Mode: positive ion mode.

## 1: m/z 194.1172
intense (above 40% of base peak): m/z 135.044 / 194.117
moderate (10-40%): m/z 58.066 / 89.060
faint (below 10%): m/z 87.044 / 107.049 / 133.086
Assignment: The ion is C11H16NO2+. Estimated probability 1.00. Eluted at 3.4 min.
Assigned peaks: 194.117 = C11H16NO2+ precursor; 135.044 = C8H7O2+ (C3H9N lost); 107.049 = C7H7O+ (C4H9NO lost); 87.044 = C4H7O2+; 58.066 = C3H8N+
Chance of each structure for C11H16NO2 [M]+: (4-carboxyphenyl)methyl-trimethylazanium, C[N+](C)(C)Cc1ccc(C(=O)O)cc1 (15%); something else (85%)

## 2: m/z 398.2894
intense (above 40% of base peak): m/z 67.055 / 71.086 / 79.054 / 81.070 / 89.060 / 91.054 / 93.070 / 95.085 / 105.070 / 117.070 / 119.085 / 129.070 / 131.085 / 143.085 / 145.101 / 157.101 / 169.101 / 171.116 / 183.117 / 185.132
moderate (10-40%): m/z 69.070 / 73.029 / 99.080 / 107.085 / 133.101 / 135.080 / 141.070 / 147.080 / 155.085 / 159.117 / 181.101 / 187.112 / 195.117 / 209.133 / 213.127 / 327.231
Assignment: Ion C22H40NO5+, likely [M+NH4]+ of C22H36O5; structure open. Estimated probability 0.80. Eluted at 3.5 min.
Assigned peaks: 327.231 = C22H31O2+ (H9NO3 lost); 213.127 = C15H17O+; 209.133 = C16H17+; 195.117 = C15H15+; 187.112 = C13H15O+; 185.132 = C14H17+; 183.117 = C14H15+; 181.101 = C14H13+; 171.116 = C13H15+; 169.101 = C13H13+; 159.117 = C12H15+; 157.101 = C12H13+; 155.085 = C12H11+; 147.080 = C10H11O+; 145.101 = C11H13+; 143.085 = C11H11+; 141.070 = C11H9+; 135.080 = C9H11O+; 133.101 = C10H13+; 131.085 = C10H11+; 129.070 = C10H9+; 119.085 = C9H11+; 117.070 = C9H9+; 107.085 = C8H11+; 105.070 = C8H9+; 99.080 = C6H11O+; 95.085 = C7H11+; 93.070 = C7H9+; 91.054 = C7H7+; 81.070 = C6H9+; 79.054 = C6H7+; 73.029 = C3H5O2+; 71.086 = C5H11+; 69.070 = C5H9+; 67.055 = C5H7+

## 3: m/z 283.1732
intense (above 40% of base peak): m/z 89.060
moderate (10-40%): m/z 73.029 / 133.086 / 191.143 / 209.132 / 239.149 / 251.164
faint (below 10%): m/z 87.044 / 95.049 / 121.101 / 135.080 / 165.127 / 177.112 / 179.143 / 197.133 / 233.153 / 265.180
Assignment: Level 3: C12H26O7 | [M+H]+ | Hexaethylene glycol or isomer | OCCOCCOCCOCCOCCOCCO. Class: Organooxygen compounds. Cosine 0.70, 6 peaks. Eluted at 3.6 min.
Assigned peaks: 239.149 = C10H23O6+ (C2H4O lost); 177.112 = C8H17O4+; 133.086 = C6H13O3+; 89.060 = C4H9O2+; 87.044 = C4H7O2+

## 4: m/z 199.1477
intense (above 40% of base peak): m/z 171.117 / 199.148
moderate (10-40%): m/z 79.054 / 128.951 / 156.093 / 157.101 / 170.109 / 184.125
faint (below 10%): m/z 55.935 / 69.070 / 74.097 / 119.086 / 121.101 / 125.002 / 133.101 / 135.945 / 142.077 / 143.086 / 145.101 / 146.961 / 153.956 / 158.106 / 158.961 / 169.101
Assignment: The ion is C15H19+. Estimated probability 0.91. Eluted at 3.6 min.
Assigned peaks: 199.148 = C15H19+ precursor; 184.125 = C14H16+•; 171.117 = C13H15+ (C2H4 lost); 170.109 = C13H14+•; 169.101 = C13H13+ (C2H6 lost); 157.101 = C12H13+ (C3H6 lost); 156.093 = C12H12+•; 145.101 = C11H13+ (C4H6 lost); 143.086 = C11H11+ (C4H8 lost); 133.101 = C10H13+ (C5H6 lost); 121.101 = C9H13+ (C6H6 lost); 119.086 = C9H11+ (C6H8 lost); 79.054 = C6H7+; 69.070 = C5H9+

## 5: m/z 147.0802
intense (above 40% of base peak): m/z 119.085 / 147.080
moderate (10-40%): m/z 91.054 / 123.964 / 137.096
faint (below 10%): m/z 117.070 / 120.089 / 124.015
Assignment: The ion is C10H11O+. Class: Benzene and substituted derivatives. Estimated probability 1.00. Co-elutes with scan 2, which gives this ion as a fragment: possibly formed in the source. Eluted at 3.5 min.
Assigned peaks: 147.080 = C10H11O+ precursor; 119.085 = C9H11+ (CO lost); 117.070 = C9H9+ (CH2O lost); 91.054 = C7H7+ (C3H4O lost)

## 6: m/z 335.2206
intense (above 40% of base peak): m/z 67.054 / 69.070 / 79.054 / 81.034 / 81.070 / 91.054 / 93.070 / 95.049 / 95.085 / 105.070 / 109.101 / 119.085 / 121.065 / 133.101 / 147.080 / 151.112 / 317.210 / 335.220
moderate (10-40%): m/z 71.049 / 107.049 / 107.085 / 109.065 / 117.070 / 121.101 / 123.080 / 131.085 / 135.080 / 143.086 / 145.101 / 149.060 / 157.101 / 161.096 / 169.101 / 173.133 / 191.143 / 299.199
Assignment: The ion is C20H31O4+. Estimated probability 0.99. Eluted at 3.7 min.
Assigned peaks: 335.220 = C20H31O4+ precursor; 317.210 = C20H29O3+ (H2O lost); 299.199 = C20H27O2+ (2 H2O lost); 191.143 = C13H19O+; 173.133 = C13H17+; 169.101 = C13H13+; 161.096 = C11H13O+; 157.101 = C12H13+; 151.112 = C10H15O+; 149.060 = C9H9O2+; 147.080 = C10H11O+; 145.101 = C11H13+; 143.086 = C11H11+; 135.080 = C9H11O+; 133.101 = C10H13+; 131.085 = C10H11+; 123.080 = C8H11O+; 121.101 = C9H13+; 121.065 = C8H9O+; 119.085 = C9H11+; 117.070 = C9H9+; 109.101 = C8H13+; 109.065 = C7H9O+; 107.085 = C8H11+; 107.049 = C7H7O+; 105.070 = C8H9+; 95.085 = C7H11+; 95.049 = C6H7O+; 93.070 = C7H9+; 91.054 = C7H7+; 81.070 = C6H9+; 81.034 = C5H5O+; 79.054 = C6H7+; 71.049 = C4H7O+; 69.070 = C5H9+; 67.054 = C5H7+

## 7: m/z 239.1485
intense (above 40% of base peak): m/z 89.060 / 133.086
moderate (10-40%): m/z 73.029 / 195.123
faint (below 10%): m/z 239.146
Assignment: The ion is C10H23O6+. Class: Organooxygen compounds. May be an in-source fragment. Estimated probability 1.00. Eluted at 3.2 min.
Assigned peaks: 195.123 = C8H19O5+ (C2H4O lost); 133.086 = C6H13O3+; 89.060 = C4H9O2+; 73.029 = C3H5O2+

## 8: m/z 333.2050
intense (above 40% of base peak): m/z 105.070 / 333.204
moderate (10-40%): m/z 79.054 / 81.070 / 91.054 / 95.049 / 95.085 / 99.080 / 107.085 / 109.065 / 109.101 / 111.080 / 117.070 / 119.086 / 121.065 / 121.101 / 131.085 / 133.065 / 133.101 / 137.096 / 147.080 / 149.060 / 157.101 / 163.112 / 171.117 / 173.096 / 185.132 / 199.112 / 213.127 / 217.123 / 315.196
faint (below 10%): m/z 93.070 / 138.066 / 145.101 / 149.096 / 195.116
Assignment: Ion C20H29O4+, likely [M+H]+ of C20H28O4; structure open. Estimated probability 0.84. Eluted at 3.2 min.
Assigned peaks: 333.204 = C20H29O4+ precursor; 315.196 = C20H27O3+ (H2O lost); 217.123 = C14H17O2+; 213.127 = C15H17O+; 199.112 = C14H15O+; 185.132 = C14H17+; 173.096 = C12H13O+; 171.117 = C13H15+; 163.112 = C11H15O+; 157.101 = C12H13+; 149.096 = C10H13O+; 149.060 = C9H9O2+; 147.080 = C10H11O+; 145.101 = C11H13+; 137.096 = C9H13O+; 133.101 = C10H13+; 133.065 = C9H9O+; 131.085 = C10H11+; 121.101 = C9H13+; 121.065 = C8H9O+; 119.086 = C9H11+; 117.070 = C9H9+; 111.080 = C7H11O+; 109.101 = C8H13+; 109.065 = C7H9O+; 107.085 = C8H11+; 105.070 = C8H9+; 99.080 = C6H11O+; 95.085 = C7H11+; 95.049 = C6H7O+; 93.070 = C7H9+; 91.054 = C7H7+; 81.070 = C6H9+; 79.054 = C6H7+

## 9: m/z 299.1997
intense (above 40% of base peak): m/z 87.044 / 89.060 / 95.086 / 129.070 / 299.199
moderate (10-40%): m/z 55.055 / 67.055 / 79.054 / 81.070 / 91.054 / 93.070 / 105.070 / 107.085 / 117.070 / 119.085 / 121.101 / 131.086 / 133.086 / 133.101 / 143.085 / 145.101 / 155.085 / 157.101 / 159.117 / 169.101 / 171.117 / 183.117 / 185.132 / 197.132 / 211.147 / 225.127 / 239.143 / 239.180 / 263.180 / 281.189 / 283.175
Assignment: The ion is C20H27O2+. Estimated probability 1.00. Eluted at 3.4 min.
Assigned peaks: 299.199 = C20H27O2+ precursor; 281.189 = C20H25O+ (H2O lost); 263.180 = C20H23+ (2 H2O lost); 239.180 = C18H23+ (C2H4O2 lost); 239.143 = C17H19O+ (C3H8O lost); 225.127 = C16H17O+ (C4H10O lost); 211.147 = C16H19+ (C4H8O2 lost); 197.132 = C15H17+; 185.132 = C14H17+; 183.117 = C14H15+; 171.117 = C13H15+; 169.101 = C13H13+; 159.117 = C12H15+; 157.101 = C12H13+; 155.085 = C12H11+; 145.101 = C11H13+; 143.085 = C11H11+; 133.101 = C10H13+; 131.086 = C10H11+; 129.070 = C10H9+; 121.101 = C9H13+; 119.085 = C9H11+; 117.070 = C9H9+; 107.085 = C8H11+; 105.070 = C8H9+; 95.086 = C7H11+; 93.070 = C7H9+; 91.054 = C7H7+; 87.044 = C4H7O2+; 81.070 = C6H9+; 79.054 = C6H7+; 67.055 = C5H7+; 55.055 = C4H7+

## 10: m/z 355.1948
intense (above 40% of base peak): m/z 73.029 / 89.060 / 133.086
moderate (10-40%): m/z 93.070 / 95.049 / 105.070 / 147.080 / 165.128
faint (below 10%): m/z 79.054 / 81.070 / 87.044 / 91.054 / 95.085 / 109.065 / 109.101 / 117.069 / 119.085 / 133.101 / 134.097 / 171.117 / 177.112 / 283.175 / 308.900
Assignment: Ion C15H31O9+, likely [M+H]+ of C15H30O9; structure open. Class: Carboxylic acids and derivatives. Estimated probability 0.92. Eluted at 3.2 min.
Assigned peaks: 283.175 = C12H27O7+ (C3H4O2 lost); 177.112 = C8H17O4+; 171.117 = C13H15+; 165.128 = C11H17O+; 147.080 = C10H11O+; 133.101 = C10H13+; 133.086 = C6H13O3+; 119.085 = C9H11+; 117.069 = C9H9+; 109.101 = C8H13+; 109.065 = C7H9O+; 105.070 = C8H9+; 95.085 = C7H11+; 95.049 = C6H7O+; 93.070 = C7H9+; 91.054 = C7H7+; 89.060 = C4H9O2+; 87.044 = C4H7O2+; 81.070 = C6H9+; 79.054 = C6H7+; 73.029 = C3H5O2+
Chance of each structure for C15H30O9 [M+H]+: O=COCCOCCOCCOCCOCCOCCOCCO (in silico) (22%); something else (78%)

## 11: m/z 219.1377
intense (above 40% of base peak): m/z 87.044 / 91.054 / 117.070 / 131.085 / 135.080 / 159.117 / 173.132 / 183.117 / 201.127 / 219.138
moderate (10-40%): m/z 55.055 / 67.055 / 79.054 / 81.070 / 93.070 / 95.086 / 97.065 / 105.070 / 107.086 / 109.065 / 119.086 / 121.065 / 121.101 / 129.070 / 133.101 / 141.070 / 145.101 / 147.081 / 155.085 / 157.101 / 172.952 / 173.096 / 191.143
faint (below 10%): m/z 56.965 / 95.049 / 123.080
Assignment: The ion is C14H19O2+. Estimated probability 1.00. Eluted at 3.3 min.
Assigned peaks: 219.138 = C14H19O2+ precursor; 201.127 = C14H17O+ (H2O lost); 191.143 = C13H19O+ (CO lost); 183.117 = C14H15+ (2 H2O lost); 173.132 = C13H17+ (CH2O2 lost); 173.096 = C12H13O+ (C2H6O lost); 159.117 = C12H15+ (C2H4O2 lost); 157.101 = C12H13+ (C2H6O2 lost); 155.085 = C12H11+ (C2H8O2 lost); 147.081 = C10H11O+ (C4H8O lost); 145.101 = C11H13+ (C3H6O2 lost); 141.070 = C11H9+ (C3H10O2 lost); 135.080 = C9H11O+ (C5H8O lost); 133.101 = C10H13+ (C4H6O2 lost); 131.085 = C10H11+ (C4H8O2 lost); 129.070 = C10H9+ (C4H10O2 lost); 123.080 = C8H11O+ (C6H8O lost); 121.101 = C9H13+ (C5H6O2 lost); 121.065 = C8H9O+ (C6H10O lost); 119.086 = C9H11+; 117.070 = C9H9+; 109.065 = C7H9O+; 107.086 = C8H11+; 105.070 = C8H9+; 97.065 = C6H9O+; 95.086 = C7H11+; 95.049 = C6H7O+; 93.070 = C7H9+; 91.054 = C7H7+; 87.044 = C4H7O2+; 81.070 = C6H9+; 79.054 = C6H7+; 67.055 = C5H7+; 55.055 = C4H7+

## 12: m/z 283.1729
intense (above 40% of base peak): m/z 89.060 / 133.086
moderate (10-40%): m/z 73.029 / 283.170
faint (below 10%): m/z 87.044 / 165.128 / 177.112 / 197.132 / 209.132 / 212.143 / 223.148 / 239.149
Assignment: Level 3: C12H26O7 | [M+H]+ | Hexaethylene glycol or isomer | OCCOCCOCCOCCOCCOCCO. (Organic oxygen compounds > Organooxygen compounds). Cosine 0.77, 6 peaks. Eluted at 3.4 min.
Assigned peaks: 239.149 = C10H23O6+ (C2H4O lost); 177.112 = C8H17O4+; 133.086 = C6H13O3+; 89.060 = C4H9O2+; 87.044 = C4H7O2+

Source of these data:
Source given for the study: environmental samples
Mass spectrometer: Q Exactive
Preparation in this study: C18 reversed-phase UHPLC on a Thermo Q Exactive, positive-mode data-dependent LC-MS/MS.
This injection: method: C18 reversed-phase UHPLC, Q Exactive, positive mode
Dataset: EMP 500 Metabolomics
Accession: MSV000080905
